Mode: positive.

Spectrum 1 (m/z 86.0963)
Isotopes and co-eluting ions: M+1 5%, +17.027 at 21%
41.0385 3 C3H5+
43.0541 2 C3H7+
44.0494 8 C2H6N+
69.0698 6 C5H9+
86.0963 100 C5H12N+ precursor
Assignment: Composition C5H12N+; not identified further. Possibly formed in the source. Retention 14.2 min. Energy setting: 50.

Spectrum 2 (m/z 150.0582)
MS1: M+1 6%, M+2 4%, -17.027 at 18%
56.0494 100 C3H6N+
61.0106 85 C2H5S+
74.0237 7 C2H4NO2+
87.0262 10 C4H7S+
102.0547 13 C4H8NO2+
104.0526 35 C4H10NS+
104.9205 3
133.0319 21 C5H9O2S+
Assignment: Level 2: Methionine | C5H11NO2S | [M+H]+ | OC(=O)C(N)CCSC. Retention 14.2 min. Energy setting: 50.

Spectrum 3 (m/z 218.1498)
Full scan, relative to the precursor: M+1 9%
56.0495 2
84.0807 100 C5H10N+
129.1021 6 C6H13N2O+
130.0859 7 C6H12NO2+
147.1129 5 C6H15N2O2+
201.1243 4
Assignment: Composition C9H20N3O3+; not identified further. Likely class: Carboxylic acids and derivatives. Retention 14.2 min. Energy setting: 50.

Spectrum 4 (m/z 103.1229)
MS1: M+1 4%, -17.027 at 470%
41.0386 3
69.0697 10
77.0385 3
86.0963 100 C5H12N+
Assignment: [M+H]+ of C5H14N2: Cadaverine, NCCCCCN. Likely class: Organonitrogen compounds. Retention 14.2 min. Energy setting: 50.
Possible structures for C5H14N2 [M+H]+ (probability): Cadaverine, NCCCCCN, p=91%; not listed, p=9%

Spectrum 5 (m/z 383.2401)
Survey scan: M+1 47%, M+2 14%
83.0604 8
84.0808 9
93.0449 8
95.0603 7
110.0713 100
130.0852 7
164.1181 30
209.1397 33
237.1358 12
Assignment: Unassigned. Retention 14.2 min. Energy setting: 50.

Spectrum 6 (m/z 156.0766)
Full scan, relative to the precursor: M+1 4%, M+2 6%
82.0526 5
83.0602 15 C4H7N2+
93.0446 9 C5H5N2+
95.0604 7 C5H7N2+
110.0712 100 C5H8N3+ histidine immonium
156.0772 8 C6H10N3O2+ precursor
Assignment: Neutral formula C6H9N3O2 ([M+H]+); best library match histidine, SMILES C(N)(Cc1cnc[nH]1)C(=O)O. Retention 14.2 min. Energy setting: 50.

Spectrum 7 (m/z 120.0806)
42.0337 2 C2H4N+
56.0495 12 C3H6N+
74.0600 12
77.0385 5 C6H5+
91.0542 5 C7H7+
93.0697 10 C7H9+
102.0551 3
103.0541 49 C8H7+
118.0650 1
120.0807 100 C8H10N+ precursor
Assignment: Composition C8H10N+; not identified further. Possibly formed in the source. Retention 14.2 min. Energy setting: 50.

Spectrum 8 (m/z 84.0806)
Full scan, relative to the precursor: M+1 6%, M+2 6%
41.0270 1
42.0339 2 C2H4N+
55.0540 2 C4H7+
56.0004 1
56.0494 20 C3H6N+
67.0537 2 C5H7+
74.9977 1
84.0807 100 C5H10N+ precursor
Assignment: Composition C5H10N+; not identified further. Possibly formed in the source. Retention 14.2 min. Energy setting: 50.

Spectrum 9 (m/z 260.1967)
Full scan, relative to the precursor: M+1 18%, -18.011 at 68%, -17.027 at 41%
56.0497 4 C3H6N+
66.0838 3
77.0060 3
84.0807 100 C5H10N+
86.0964 20 C5H12N+
110.0714 4
129.1025 7 C6H13N2O+
130.0867 8 C6H12NO2+
147.1131 9 C6H15N2O2+
Assignment: Level 2: H-Lys-Leu-OH | C12H25N3O3 | [M+H]+ | CC(C)CC(NC(=O)C(N)CCCCN)C(=O)O Ambiguous: Lysyl-Isoleucine (CCC(C)C(NC(=O)C(N)CCCCN)C(=O)O) fits too. Retention 14.2 min. Energy setting: 50.

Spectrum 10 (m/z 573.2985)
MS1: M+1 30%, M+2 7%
75.0552 55 C2H7N2O+
84.0444 30 C4H6NO+
84.0806 85 C5H10N+
86.0599 99 C4H8NO+
129.1023 44 C6H13N2O+
130.0864 30 C6H12NO2+
143.0813 52 C6H11N2O2+
171.0760 58 C7H11N2O3+
242.1136 26 C10H16N3O4+
388.2188 100 C16H30N5O6+
Assignment: C23H41N8O9+; most likely C23H40N8O9 as [M+H]+. No structure assigned. Likely class: Carboxylic acids and derivatives. Retention 14.2 min. Energy setting: 50.
Possible structures for C23H40N8O9 [M+H]+ (probability): CC(NC(=O)CNC(=O)C1CC(O)CN1C(=O)C(CCC(N)=O)NC(=O)CN)C(=O)NC(CCCCN)C(=O)O (in silico), p=19%; not listed, p=81%

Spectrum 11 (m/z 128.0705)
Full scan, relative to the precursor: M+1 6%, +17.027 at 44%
55.0542 47 C4H7+
67.9702 4
82.0650 100 C5H8N+
100.0757 13 C5H10NO+
128.0705 37 C6H10NO2+ precursor
Assignment: Composition C6H10NO2+; not identified further. Retention 14.2 min. Energy setting: 50.
Possible structures (probability): O=C(O)C1=NCCCC1 as [M+H]+, p=16%; Isoguvacine, O=C(O)C1=CCNCC1 as [M+H]+, p=7%; O=C(O)C1CCC(O)CN1 as [M+H-H2O]+, p=4%; 4-Methylene-proline, C=C1CNC(C(=O)O)C1 as [M+H]+, p=4%; not listed, p=69%

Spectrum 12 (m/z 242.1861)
84.0808 58 C5H10N+
85.0399 22 C3H5N2O+
86.0964 39 C5H12N+
112.0760 20 C6H10NO+
113.1074 29 C6H13N2+
129.1023 25 C6H13N2O+
141.1024 41 C7H13N2O+
197.1646 24 C11H21N2O+
225.1603 100 C12H21N2O2+
242.1857 20 C12H24N3O2+ precursor
Assignment: C12H24N3O2+; most likely C12H23N3O2 as [M+H]+. No structure assigned. Retention 14.2 min. Energy setting: 50.
Possible structures for C12H23N3O2 [M+H]+ (probability): 3-(4-aminobutyl)-6-(2-methylpropyl)piperazine-2,5-dione, CC(C)CC1NC(=O)C(CCCCN)NC1=O, p=23%; 3-(4-aminobutyl)-6-[(2S)-butan-2-yl]piperazine-2,5-dione, CCC(C)C1NC(=O)C(CCCCN)NC1=O (in silico), p=4%; not listed, p=73%

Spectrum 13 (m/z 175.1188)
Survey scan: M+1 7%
60.0556 33
70.0650 100 C4H8N+
72.0808 10 C4H10N+
84.0807 8
112.0761 9
116.0704 18 C5H10NO2+
130.0977 7 C5H12N3O+
158.0931 6 C6H12N3O2+
175.1185 8 C6H15N4O2+ precursor
Assignment: Arginine, C6H14N4O2, [M+H]+, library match (level 2). SMILES N=C(N)NCCCC(N)C(=O)O. Retention 14.2 min. Energy setting: 50.

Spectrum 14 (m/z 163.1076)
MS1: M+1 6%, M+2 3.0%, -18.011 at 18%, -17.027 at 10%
55.0542 49 C4H7+
56.0494 40 C3H6N+
74.0237 25 C2H4NO2+
82.0650 100 C5H8N+
84.0808 14 C5H10N+
100.0755 36 C5H10NO+
128.0705 59 C6H10NO2+
140.0600 4
145.0978 6 C6H13N2O2+
146.0811 6 C6H12NO3+
Assignment: C6H14N2O3, seen as [M+H]+. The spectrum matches 5-hydroxylysine, NCC(O)CCC(N)C(=O)O (MSI level 2). Compound class: Carboxylic acids and derivatives. Retention 14.2 min. Energy setting: 50.

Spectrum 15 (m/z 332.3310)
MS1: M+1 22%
58.0651 35 C3H8N+
84.0807 43 C5H10N+
91.0542 100 C7H7+
125.8962 3
129.1021 39
240.2688 20 C16H34N+
322.8525 3
327.3715 3
332.3319 34 C23H42N+ precursor
Assignment: Benzyl-dimethyl-tetradecylammonium, CCCCCCCCCCCCCC[N+](C)(C)Cc1ccccc1 or a close isomer (C23H42N, [M]+). Likely class: Benzene and substituted derivatives. Retention 14.2 min. Energy setting: 50.
Possible structures for C23H42N [M]+ (probability): Benzyl-dimethyl-tetradecylammonium, CCCCCCCCCCCCCC[N+](C)(C)Cc1ccccc1, p=97%; not listed, p=3%

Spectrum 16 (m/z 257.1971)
70.0649 39 C4H8N+
72.0807 9 C4H10N+
84.0806 88 C5H10N+
98.0601 39 C5H8NO+
98.0962 100 C6H12N+
110.0717 19 C5H8N3+
126.0552 11 C6H8NO2+
129.1024 13 C6H13N2O+
139.0867 32 C7H11N2O+
223.1431 33
Assignment: Composition C12H25N4O2+; not identified further. Likely class: Carboxylic acids and derivatives. Retention 14.2 min. Energy setting: 50.

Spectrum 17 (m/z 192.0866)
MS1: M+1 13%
57.0335 63 C3H5O+
88.0393 79 C3H6NO2+
104.0708 58 C4H10NO2+
146.0813 100 C6H12NO3+
146.0956 41
176.0321 43
Assignment: C7H14NO5+; most likely C7H13NO5 as [M+H]+. No structure assigned. Likely class: Carboxylic acids and derivatives. Retention 14.2 min. Energy setting: 50.

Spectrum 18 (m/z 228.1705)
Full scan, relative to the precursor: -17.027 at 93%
70.0651 87 C4H8N+
72.0807 97 C4H10N+
72.1040 29
84.0807 90 C5H10N+
85.0400 40 C3H5N2O+
99.0913 51 C5H11N2+
127.0866 84 C6H11N2O+
183.1491 40 C10H19N2O+
211.1444 100 C11H19N2O2+
Assignment: Composition C11H22N3O2+; not identified further. Retention 14.2 min. Energy setting: 50.

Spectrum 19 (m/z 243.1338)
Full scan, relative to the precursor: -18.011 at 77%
56.0496 15 C3H6N+
70.0647 15 C4H8N+
84.0442 20 C4H6NO+
84.0808 53 C5H10N+
86.0966 29 C5H12N+
98.0605 26 C5H8NO+
98.0964 100 C6H12N+
142.9353 12
145.9483 14
226.2540 14
Assignment: Composition C11H19N2O4+; not identified further. Retention 14.3 min. Energy setting: 50.

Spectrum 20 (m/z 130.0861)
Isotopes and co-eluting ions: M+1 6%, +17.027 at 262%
56.0494 3
70.0650 11 C4H8N+
84.0443 9 C4H6NO+
84.0807 100 C5H10N+
130.0862 23 C6H12NO2+ precursor
Assignment: Composition C6H12NO2+; not identified further. Possibly formed in the source. Retention 14.3 min. Energy setting: 50.

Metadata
Source: Escherichia coli
Instrument: Thermo Orbitrap Exploris 240
Sample: material: culture supernatant; time: 2 h; strain: clinical isolate; dose: 4x MIC
Title: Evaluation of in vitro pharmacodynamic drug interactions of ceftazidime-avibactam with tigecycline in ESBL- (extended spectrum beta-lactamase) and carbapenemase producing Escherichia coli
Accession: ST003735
